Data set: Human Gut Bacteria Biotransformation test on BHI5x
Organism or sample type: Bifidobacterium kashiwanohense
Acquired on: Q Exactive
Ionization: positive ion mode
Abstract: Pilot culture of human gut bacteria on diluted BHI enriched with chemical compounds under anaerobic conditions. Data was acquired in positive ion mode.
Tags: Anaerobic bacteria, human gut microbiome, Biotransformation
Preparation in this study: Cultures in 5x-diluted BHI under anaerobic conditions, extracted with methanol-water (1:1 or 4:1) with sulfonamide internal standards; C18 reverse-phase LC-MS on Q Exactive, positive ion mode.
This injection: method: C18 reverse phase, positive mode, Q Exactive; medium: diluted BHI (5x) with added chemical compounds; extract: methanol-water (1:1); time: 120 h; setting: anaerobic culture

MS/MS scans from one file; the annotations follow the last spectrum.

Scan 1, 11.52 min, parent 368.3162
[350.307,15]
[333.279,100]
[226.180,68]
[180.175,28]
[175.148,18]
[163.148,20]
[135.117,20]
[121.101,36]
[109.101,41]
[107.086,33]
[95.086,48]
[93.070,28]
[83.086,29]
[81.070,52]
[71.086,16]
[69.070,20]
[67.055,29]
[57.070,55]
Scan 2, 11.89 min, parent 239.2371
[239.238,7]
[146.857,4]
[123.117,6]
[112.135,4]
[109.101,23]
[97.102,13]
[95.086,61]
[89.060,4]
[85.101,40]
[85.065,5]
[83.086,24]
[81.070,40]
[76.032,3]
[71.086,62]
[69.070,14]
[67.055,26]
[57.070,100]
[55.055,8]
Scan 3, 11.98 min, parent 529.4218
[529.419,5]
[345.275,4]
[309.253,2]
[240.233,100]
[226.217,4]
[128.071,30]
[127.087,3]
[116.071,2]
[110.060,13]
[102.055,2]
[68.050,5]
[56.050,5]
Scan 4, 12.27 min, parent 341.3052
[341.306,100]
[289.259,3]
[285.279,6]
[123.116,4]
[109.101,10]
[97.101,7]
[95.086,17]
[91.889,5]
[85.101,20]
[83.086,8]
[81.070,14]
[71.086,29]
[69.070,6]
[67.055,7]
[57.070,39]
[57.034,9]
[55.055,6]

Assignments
1 (368.3162): Ion C22H42NO3+, likely [M+H]+ of C22H41NO3; structure open.
2 (239.2371): Peaks explained: 95.086 C7H11+, 85.101 C6H13+, 81.070 C6H9+, 71.086 C5H11+, 67.055 C5H7+, 57.070 C4H9+. The ion is C16H31O+. Likely class: Fatty Acyls.
3 (529.4218): Best ion formula, uncertain: C29H57N2O6+.
4 (341.3052): Fragments: 85.101 C6H13+, 71.086 C5H11+, 57.070 C4H9+. The ion is C21H41O3+. Likely class: Glycerolipids.
